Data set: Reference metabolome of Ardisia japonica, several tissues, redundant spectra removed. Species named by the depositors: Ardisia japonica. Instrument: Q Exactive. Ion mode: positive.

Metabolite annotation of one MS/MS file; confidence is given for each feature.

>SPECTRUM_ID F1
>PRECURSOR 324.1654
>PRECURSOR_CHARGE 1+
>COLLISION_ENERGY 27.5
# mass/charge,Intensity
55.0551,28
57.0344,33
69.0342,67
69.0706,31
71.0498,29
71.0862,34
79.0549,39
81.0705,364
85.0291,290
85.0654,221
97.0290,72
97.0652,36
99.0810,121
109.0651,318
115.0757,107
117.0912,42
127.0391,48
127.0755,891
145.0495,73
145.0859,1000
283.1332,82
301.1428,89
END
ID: Ion C13H26NO8+, likely [M+NH4]+ of C13H22O8; structure open.
Peak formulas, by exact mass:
145.0859 C7H13O3+
145.0495 C6H9O4+
127.0755 C7H11O2+
127.0391 C6H7O3+
117.0912 C6H13O2+
115.0757 C6H11O2+
109.0651 C7H9O+
99.0810 C6H11O+
97.0290 C5H5O2+
85.0654 C5H9O+
85.0291 C4H5O2+
81.0705 C6H9+
69.0342 C4H5O+

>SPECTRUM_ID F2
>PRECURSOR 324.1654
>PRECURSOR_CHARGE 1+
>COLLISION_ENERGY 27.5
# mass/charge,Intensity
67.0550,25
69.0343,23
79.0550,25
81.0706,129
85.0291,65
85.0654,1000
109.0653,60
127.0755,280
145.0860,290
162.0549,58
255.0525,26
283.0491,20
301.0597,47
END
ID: Ion C13H26NO8+, likely [M+NH4]+ of C13H22O8; structure open.
Peak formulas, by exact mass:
162.0549 C9H8NO2+
145.0860 C7H13O3+
127.0755 C7H11O2+
109.0653 C7H9O+
85.0654 C5H9O+
85.0291 C4H5O2+
81.0706 C6H9+

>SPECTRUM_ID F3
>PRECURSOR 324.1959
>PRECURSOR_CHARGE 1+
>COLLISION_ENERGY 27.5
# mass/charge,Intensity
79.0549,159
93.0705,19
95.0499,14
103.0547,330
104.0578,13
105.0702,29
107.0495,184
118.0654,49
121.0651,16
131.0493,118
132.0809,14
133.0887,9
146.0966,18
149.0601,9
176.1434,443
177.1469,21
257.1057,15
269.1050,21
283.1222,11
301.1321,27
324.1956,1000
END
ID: Ion formula C21H26NO2+; adduct and structure open.
Peak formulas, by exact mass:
324.1956 C21H26NO2+ (precursor)
176.1434 C12H18N+
146.0966 C10H12N+
131.0493 C9H7O+
118.0654 C8H8N+
107.0495 C7H7O+
105.0702 C8H9+
103.0547 C8H7+
93.0705 C7H9+
79.0549 C6H7+

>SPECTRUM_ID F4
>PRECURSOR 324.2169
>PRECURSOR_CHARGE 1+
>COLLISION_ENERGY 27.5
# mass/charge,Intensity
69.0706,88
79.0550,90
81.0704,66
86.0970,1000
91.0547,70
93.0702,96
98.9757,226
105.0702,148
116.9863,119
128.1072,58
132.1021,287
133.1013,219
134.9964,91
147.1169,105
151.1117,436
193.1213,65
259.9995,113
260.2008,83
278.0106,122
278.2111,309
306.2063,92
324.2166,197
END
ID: Formula C18H29NO4, ion [M+H]+. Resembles JA-L-Ile (CCC=CCC1C(=O)CCC1CC(=O)NC(C(=O)O)C(C)CC) but not peak for peak; possibly an isomer. (Carboxylic acids and derivatives).
Peak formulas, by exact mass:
324.2166 C18H30NO4+ (precursor)
306.2063 C18H28NO3+ loss of H2O
278.2111 C17H28NO2+ loss of CH2O2
260.2008 C17H26NO+ loss of CH2O2 + H2O
151.1117 C10H15O+
147.1169 C11H15+
133.1013 C10H13+
132.1021 C6H14NO2+
128.1072 C7H14NO+
105.0702 C8H9+
93.0702 C7H9+
91.0547 C7H7+
86.0970 C5H12N+
81.0704 C6H9+
79.0550 C6H7+
69.0706 C5H9+

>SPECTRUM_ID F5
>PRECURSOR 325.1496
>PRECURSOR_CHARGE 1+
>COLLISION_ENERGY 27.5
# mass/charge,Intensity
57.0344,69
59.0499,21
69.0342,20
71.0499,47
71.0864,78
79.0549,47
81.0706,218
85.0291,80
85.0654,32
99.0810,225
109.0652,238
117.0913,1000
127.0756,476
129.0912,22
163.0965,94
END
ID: Ion C13H25O9+, likely [M+H]+ of C13H24O9; structure open.
Peak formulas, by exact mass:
163.0965 C7H15O4+
127.0756 C7H11O2+
117.0913 C6H13O2+
109.0652 C7H9O+
99.0810 C6H11O+
85.0291 C4H5O2+
81.0706 C6H9+
79.0549 C6H7+
71.0864 C5H11+
71.0499 C4H7O+
57.0344 C3H5O+

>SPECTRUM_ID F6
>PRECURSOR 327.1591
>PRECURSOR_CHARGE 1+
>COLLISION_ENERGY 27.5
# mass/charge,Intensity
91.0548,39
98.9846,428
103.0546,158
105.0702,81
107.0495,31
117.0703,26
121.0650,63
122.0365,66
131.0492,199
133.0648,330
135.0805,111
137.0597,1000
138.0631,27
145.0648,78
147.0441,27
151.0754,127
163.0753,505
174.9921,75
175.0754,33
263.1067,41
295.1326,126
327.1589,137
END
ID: Ion formula C20H23O4+; adduct and structure open.
Peak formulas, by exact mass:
327.1589 C20H23O4+ (precursor)
295.1326 C19H19O3+ loss of CH4O
263.1067 C18H15O2+ loss of C2H8O2
163.0753 C10H11O2+
151.0754 C9H11O2+
145.0648 C10H9O+
137.0597 C8H9O2+
135.0805 C9H11O+
133.0648 C9H9O+
131.0492 C9H7O+
121.0650 C8H9O+
105.0702 C8H9+
103.0546 C8H7+
Ranked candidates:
Secoisolariciresinol, COc1cc(CC(CO)C(CO)Cc2ccc(O)c(OC)c2)ccc1O as [M+H-2H2O]+ (30%)
COc1ccc2c(c1)CC(C1COc3ccc(OC)cc3C1)CO2 as [M+H]+ (3%)
not listed (67%)

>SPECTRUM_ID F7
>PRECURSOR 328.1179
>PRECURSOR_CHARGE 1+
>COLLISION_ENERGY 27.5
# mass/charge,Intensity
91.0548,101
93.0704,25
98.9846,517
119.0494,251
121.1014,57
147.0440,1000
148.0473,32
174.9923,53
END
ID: Ion formula C18H18NO5+; adduct and structure open.
Peak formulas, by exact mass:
147.0440 C9H7O2+
121.1014 C9H13+
119.0494 C8H7O+
91.0548 C7H7+

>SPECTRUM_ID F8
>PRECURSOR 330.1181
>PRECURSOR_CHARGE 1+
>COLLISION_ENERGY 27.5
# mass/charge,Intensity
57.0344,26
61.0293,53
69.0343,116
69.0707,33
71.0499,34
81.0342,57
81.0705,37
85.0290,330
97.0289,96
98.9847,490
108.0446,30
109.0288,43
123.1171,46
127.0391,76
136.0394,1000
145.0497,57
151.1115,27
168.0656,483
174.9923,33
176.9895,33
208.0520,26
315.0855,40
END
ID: Ion C14H20NO8+, likely [M+H]+ of C14H19NO8; structure open.
Peak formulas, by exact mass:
168.0656 C8H10NO3+
145.0497 C6H9O4+
136.0394 C7H6NO2+
127.0391 C6H7O3+
123.1171 C9H15+
109.0288 C6H5O2+
97.0289 C5H5O2+
85.0290 C4H5O2+
81.0342 C5H5O+
69.0343 C4H5O+
61.0293 C2H5O2+
Ranked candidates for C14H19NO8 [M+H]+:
COC(=O)c1cccc(OC2OC(CO)C(O)C(O)C2O)c1N (in silico) (15%)
COC(=O)c1cc(N)ccc1OC1OC(CO)C(O)C(O)C1O (9%)
not listed (76%)

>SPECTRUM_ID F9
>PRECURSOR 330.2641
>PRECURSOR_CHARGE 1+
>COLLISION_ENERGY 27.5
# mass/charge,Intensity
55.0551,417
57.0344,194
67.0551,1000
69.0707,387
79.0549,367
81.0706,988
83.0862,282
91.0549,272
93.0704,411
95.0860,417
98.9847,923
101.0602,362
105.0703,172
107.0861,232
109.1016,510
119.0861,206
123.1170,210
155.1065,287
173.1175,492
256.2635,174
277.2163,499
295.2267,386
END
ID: Ion C18H36NO4+, likely [M+NH4]+ of C18H32O4; structure open.
Peak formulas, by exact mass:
295.2267 C18H31O3+ loss of H2O + NH3
277.2163 C18H29O2+ loss of 2 H2O + NH3
256.2635 C16H34NO+ loss of C2H2O3
173.1175 C9H17O3+
155.1065 C9H15O2+
123.1170 C9H15+
119.0861 C9H11+
109.1016 C8H13+
107.0861 C8H11+
105.0703 C8H9+
101.0602 C5H9O2+
95.0860 C7H11+
93.0704 C7H9+
91.0549 C7H7+
83.0862 C6H11+
81.0706 C6H9+
79.0549 C6H7+
69.0707 C5H9+
67.0551 C5H7+
57.0344 C3H5O+
55.0551 C4H7+

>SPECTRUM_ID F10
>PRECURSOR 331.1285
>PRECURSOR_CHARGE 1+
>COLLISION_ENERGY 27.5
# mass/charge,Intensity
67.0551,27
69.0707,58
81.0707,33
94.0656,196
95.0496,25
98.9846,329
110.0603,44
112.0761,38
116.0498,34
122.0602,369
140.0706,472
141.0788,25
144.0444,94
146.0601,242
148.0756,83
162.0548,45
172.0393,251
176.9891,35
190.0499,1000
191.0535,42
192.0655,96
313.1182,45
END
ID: Ion formula probably C17H19N2O5+.
Peak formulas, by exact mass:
313.1182 C17H17N2O4+ loss of H2O
192.0655 C10H10NO3+
190.0499 C10H8NO3+
172.0393 C10H6NO2+
162.0548 C9H8NO2+
148.0756 C9H10NO+
146.0601 C9H8NO+
144.0444 C9H6NO+
140.0706 C7H10NO2+
122.0602 C7H8NO+
110.0603 C6H8NO+
94.0656 C6H8N+
69.0707 C5H9+

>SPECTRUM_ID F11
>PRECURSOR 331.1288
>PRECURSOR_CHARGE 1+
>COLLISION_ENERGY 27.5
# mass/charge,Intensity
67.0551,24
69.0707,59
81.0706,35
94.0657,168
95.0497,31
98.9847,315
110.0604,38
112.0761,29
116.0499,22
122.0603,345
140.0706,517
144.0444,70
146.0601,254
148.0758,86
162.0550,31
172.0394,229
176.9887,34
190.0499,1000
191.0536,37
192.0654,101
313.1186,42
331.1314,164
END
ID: Ion formula probably C17H19N2O5+.
Peak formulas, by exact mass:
331.1314 C17H19N2O5+ (precursor)
313.1186 C17H17N2O4+ loss of H2O
192.0654 C10H10NO3+
190.0499 C10H8NO3+
172.0394 C10H6NO2+
148.0758 C9H10NO+
146.0601 C9H8NO+
144.0444 C9H6NO+
140.0706 C7H10NO2+
122.0603 C7H8NO+
94.0657 C6H8N+
69.0707 C5H9+

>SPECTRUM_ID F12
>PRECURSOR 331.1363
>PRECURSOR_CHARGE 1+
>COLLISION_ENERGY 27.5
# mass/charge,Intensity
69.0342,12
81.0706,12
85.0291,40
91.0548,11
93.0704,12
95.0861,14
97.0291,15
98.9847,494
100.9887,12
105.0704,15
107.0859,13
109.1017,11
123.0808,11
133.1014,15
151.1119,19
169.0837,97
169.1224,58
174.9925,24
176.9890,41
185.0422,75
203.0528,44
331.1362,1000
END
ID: Ion C13H24NaO8+, likely [M+Na]+ of C13H24O8; structure open.
Peak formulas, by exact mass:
331.1362 C13H24NaO8+ (precursor)
203.0528 C6H12NaO6+
185.0422 C6H10NaO5+
169.1224 C10H17O2+
169.0837 C7H14NaO3+
85.0291 C4H5O2+

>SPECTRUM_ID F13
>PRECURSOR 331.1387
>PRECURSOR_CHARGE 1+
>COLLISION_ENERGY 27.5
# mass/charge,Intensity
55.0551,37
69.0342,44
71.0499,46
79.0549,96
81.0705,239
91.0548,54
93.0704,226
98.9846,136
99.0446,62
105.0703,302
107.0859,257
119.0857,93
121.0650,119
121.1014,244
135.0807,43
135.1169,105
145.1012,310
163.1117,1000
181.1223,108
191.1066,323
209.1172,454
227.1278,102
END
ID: Ion C15H23O8+, likely [M+H]+ of C15H22O8; structure open.
Peak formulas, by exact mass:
227.1278 C12H19O4+
209.1172 C12H17O3+
191.1066 C12H15O2+
181.1223 C11H17O2+
163.1117 C11H15O+
145.1012 C11H13+
135.1169 C10H15+
135.0807 C9H11O+
121.1014 C9H13+
121.0650 C8H9O+
119.0857 C9H11+
107.0859 C8H11+
105.0703 C8H9+
99.0446 C5H7O2+
93.0704 C7H9+
91.0548 C7H7+
81.0705 C6H9+
79.0549 C6H7+
71.0499 C4H7O+
69.0342 C4H5O+

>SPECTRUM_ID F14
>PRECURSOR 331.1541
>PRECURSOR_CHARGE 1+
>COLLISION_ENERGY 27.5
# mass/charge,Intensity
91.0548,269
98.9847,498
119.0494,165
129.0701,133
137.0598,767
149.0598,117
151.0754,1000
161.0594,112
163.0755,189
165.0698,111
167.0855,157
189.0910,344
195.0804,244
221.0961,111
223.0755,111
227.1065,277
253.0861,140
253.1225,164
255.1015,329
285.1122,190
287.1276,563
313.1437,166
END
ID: Ion formula C19H23O5+; adduct and structure open.
Peak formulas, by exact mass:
313.1437 C19H21O4+ loss of H2O
287.1276 C17H19O4+ loss of C2H4O
285.1122 C17H17O4+ loss of C2H6O
255.1015 C16H15O3+ loss of C3H8O2
253.1225 C17H17O2+ loss of C2H6O3
253.0861 C16H13O3+ loss of C3H10O2
227.1065 C15H15O2+
221.0961 C16H13O+
195.0804 C14H11O+
189.0910 C12H13O2+
167.0855 C13H11+
165.0698 C13H9+
163.0755 C10H11O2+
161.0594 C10H9O2+
151.0754 C9H11O2+
149.0598 C9H9O2+
137.0598 C8H9O2+
129.0701 C10H9+
119.0494 C8H7O+
91.0548 C7H7+

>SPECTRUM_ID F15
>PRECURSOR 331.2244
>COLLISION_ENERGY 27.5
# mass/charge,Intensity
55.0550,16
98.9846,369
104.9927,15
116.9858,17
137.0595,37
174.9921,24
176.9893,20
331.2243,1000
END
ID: Unassigned.

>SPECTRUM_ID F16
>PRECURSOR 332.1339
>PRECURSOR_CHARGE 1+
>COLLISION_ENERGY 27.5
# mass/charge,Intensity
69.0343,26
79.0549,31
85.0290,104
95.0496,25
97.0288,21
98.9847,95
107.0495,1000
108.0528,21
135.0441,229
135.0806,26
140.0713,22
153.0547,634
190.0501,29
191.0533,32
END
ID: Ion C14H22NO8+, likely [M+NH4]+ of C14H18O8; structure open. Likely class: Organooxygen compounds.
Peak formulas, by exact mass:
153.0547 C8H9O3+
135.0441 C8H7O2+
107.0495 C7H7O+
85.0290 C4H5O2+

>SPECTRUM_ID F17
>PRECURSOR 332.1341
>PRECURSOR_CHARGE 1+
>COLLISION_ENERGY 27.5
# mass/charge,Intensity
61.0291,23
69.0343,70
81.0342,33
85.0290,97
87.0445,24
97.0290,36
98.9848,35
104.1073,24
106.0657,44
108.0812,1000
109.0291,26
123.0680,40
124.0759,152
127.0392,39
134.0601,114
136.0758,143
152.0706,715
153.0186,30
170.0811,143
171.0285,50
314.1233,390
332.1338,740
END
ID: Ion formula C14H22NO8+; adduct and structure open. Likely class: Pyridines and derivatives.
Peak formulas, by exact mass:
332.1338 C14H22NO8+ (precursor)
314.1233 C14H20NO7+ loss of H2O
171.0285 C7H7O5+
170.0811 C8H12NO3+
152.0706 C8H10NO2+
136.0758 C8H10NO+
134.0601 C8H8NO+
124.0759 C7H10NO+
108.0812 C7H10N+
106.0657 C7H8N+
85.0290 C4H5O2+
69.0343 C4H5O+

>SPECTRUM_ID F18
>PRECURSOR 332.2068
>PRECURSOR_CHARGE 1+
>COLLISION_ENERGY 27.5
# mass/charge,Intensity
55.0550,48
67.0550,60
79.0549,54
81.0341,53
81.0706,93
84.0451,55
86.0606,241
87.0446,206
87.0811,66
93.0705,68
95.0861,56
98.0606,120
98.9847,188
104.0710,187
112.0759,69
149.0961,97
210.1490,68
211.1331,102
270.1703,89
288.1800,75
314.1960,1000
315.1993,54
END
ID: Ion C16H30NO6+, likely [M+H]+ of C16H29NO6; structure open.
Peak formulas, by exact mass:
314.1960 C16H28NO5+ loss of H2O
288.1800 C14H26NO5+ loss of C2H4O
270.1703 C14H24NO4+ loss of C2H6O2
211.1331 C12H19O3+
210.1490 C12H20NO2+
149.0961 C10H13O+
112.0759 C6H10NO+
104.0710 C4H10NO2+
98.0606 C5H8NO+
95.0861 C7H11+
93.0705 C7H9+
87.0811 C5H11O+
87.0446 C4H7O2+
86.0606 C4H8NO+
84.0451 C4H6NO+
81.0706 C6H9+
81.0341 C5H5O+
79.0549 C6H7+
67.0550 C5H7+
55.0550 C4H7+

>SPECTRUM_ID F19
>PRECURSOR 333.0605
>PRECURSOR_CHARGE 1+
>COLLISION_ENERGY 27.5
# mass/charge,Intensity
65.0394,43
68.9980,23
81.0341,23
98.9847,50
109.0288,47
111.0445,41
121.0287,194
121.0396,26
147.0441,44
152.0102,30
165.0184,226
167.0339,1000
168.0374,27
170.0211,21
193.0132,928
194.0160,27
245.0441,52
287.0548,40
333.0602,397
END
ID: Ion formula C16H13O8+; adduct and structure open.
Peak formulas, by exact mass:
333.0602 C16H13O8+ (precursor)
287.0548 C15H11O6+ loss of CH2O2
245.0441 C13H9O5+ loss of C3H4O3
193.0132 C9H5O5+
167.0339 C8H7O4+
165.0184 C8H5O4+
147.0441 C9H7O2+
121.0287 C7H5O2+
111.0445 C6H7O2+
109.0288 C6H5O2+
65.0394 C5H5+

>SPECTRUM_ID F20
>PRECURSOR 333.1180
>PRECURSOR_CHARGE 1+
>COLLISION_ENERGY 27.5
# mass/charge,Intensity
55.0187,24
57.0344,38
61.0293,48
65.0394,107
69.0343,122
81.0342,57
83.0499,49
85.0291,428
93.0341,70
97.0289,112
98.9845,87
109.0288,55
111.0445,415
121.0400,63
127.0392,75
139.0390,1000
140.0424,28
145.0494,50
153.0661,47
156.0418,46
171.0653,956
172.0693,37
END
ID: Ion C14H21O9+, likely [M+H]+ of C14H20O9; structure open. Likely class: Organooxygen compounds.
Peak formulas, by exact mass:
171.0653 C8H11O4+
145.0494 C6H9O4+
139.0390 C7H7O3+
127.0392 C6H7O3+
111.0445 C6H7O2+
109.0288 C6H5O2+
97.0289 C5H5O2+
93.0341 C6H5O+
85.0291 C4H5O2+
83.0499 C5H7O+
81.0342 C5H5O+
69.0343 C4H5O+
65.0394 C5H5+
61.0293 C2H5O2+
Ranked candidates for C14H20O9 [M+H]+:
Koaburaside, COc1cc(OC2OC(CO)C(O)C(O)C2O)cc(OC)c1O (7%)
Leonuriside A, COc1cc(O)cc(OC)c1OC1OC(CO)C(O)C(O)C1O (3%)
not listed (90%)

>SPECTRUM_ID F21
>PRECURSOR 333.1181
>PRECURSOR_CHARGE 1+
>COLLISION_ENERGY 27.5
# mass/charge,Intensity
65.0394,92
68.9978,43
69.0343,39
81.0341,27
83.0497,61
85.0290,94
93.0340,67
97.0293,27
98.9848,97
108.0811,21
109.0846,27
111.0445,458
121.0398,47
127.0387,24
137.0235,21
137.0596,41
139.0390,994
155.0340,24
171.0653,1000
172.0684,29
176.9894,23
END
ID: Ion C14H21O9+, likely [M+H]+ of C14H20O9; structure open. Likely class: Organooxygen compounds.
Peak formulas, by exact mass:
171.0653 C8H11O4+
139.0390 C7H7O3+
137.0596 C8H9O2+
111.0445 C6H7O2+
93.0340 C6H5O+
85.0290 C4H5O2+
83.0497 C5H7O+
68.9978 C3HO2+
65.0394 C5H5+
Ranked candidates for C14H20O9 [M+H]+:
Koaburaside, COc1cc(OC2OC(CO)C(O)C(O)C2O)cc(OC)c1O (7%)
Leonuriside A, COc1cc(O)cc(OC)c1OC1OC(CO)C(O)C(O)C1O (3%)
not listed (90%)

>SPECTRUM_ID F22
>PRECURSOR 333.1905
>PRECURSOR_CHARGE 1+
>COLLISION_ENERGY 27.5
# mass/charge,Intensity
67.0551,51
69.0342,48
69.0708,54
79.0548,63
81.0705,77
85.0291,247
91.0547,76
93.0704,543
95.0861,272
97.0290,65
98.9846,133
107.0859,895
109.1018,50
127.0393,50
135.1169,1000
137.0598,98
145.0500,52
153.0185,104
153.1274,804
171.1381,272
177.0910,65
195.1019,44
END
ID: Ion C16H29O7+, likely [M+H]+ of C16H28O7; structure open. Likely class: Prenol lipids.
Peak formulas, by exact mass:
177.0910 C11H13O2+
171.1381 C10H19O2+
153.1274 C10H17O+
153.0185 C7H5O4+
145.0500 C6H9O4+
137.0598 C8H9O2+
135.1169 C10H15+
127.0393 C6H7O3+
109.1018 C8H13+
107.0859 C8H11+
97.0290 C5H5O2+
95.0861 C7H11+
93.0704 C7H9+
91.0547 C7H7+
85.0291 C4H5O2+
81.0705 C6H9+
79.0548 C6H7+
69.0708 C5H9+
69.0342 C4H5O+
67.0551 C5H7+

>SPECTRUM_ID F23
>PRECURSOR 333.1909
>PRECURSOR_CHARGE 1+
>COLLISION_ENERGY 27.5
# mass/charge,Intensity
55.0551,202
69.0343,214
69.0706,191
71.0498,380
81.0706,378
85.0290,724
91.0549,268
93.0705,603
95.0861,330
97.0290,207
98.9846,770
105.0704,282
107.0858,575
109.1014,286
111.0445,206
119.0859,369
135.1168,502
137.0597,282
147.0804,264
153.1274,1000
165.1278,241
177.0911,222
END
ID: Ion C16H29O7+, likely [M+H]+ of C16H28O7; structure open.
Peak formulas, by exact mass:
177.0911 C11H13O2+
165.1278 C11H17O+
153.1274 C10H17O+
147.0804 C10H11O+
137.0597 C8H9O2+
135.1168 C10H15+
119.0859 C9H11+
111.0445 C6H7O2+
109.1014 C8H13+
107.0858 C8H11+
105.0704 C8H9+
97.0290 C5H5O2+
95.0861 C7H11+
93.0705 C7H9+
91.0549 C7H7+
85.0290 C4H5O2+
81.0706 C6H9+
71.0498 C4H7O+
69.0706 C5H9+
69.0343 C4H5O+
55.0551 C4H7+

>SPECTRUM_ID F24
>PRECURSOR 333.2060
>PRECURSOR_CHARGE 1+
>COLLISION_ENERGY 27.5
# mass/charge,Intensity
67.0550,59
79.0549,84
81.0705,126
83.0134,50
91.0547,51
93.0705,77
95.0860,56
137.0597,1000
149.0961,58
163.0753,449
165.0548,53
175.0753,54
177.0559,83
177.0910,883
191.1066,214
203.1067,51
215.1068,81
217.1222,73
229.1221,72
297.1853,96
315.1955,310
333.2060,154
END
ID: Ion C20H29O4+, likely [M+H]+ of C20H28O4; structure open.
Peak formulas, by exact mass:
333.2060 C20H29O4+ (precursor)
315.1955 C20H27O3+ loss of H2O
297.1853 C20H25O2+ loss of 2 H2O
229.1221 C15H17O2+
217.1222 C14H17O2+
215.1068 C14H15O2+
203.1067 C13H15O2+
191.1066 C12H15O2+
177.0910 C11H13O2+
175.0753 C11H11O2+
165.0548 C9H9O3+
163.0753 C10H11O2+
149.0961 C10H13O+
137.0597 C8H9O2+
95.0860 C7H11+
93.0705 C7H9+
91.0547 C7H7+
83.0134 C4H3O2+
81.0705 C6H9+
79.0549 C6H7+
67.0550 C5H7+

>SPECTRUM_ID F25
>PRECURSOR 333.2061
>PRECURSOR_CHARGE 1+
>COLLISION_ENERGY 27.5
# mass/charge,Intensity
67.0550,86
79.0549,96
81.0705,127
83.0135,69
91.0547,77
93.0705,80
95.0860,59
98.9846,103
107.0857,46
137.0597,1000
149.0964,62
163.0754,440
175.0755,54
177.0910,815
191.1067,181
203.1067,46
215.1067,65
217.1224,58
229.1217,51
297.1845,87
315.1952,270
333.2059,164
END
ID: Ion C20H29O4+, likely [M+H]+ of C20H28O4; structure open.
Peak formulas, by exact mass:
333.2059 C20H29O4+ (precursor)
315.1952 C20H27O3+ loss of H2O
297.1845 C20H25O2+ loss of 2 H2O
229.1217 C15H17O2+
217.1224 C14H17O2+
215.1067 C14H15O2+
203.1067 C13H15O2+
191.1067 C12H15O2+
177.0910 C11H13O2+
175.0755 C11H11O2+
163.0754 C10H11O2+
149.0964 C10H13O+
137.0597 C8H9O2+
107.0857 C8H11+
95.0860 C7H11+
93.0705 C7H9+
91.0547 C7H7+
83.0135 C4H3O2+
81.0705 C6H9+
79.0549 C6H7+
67.0550 C5H7+
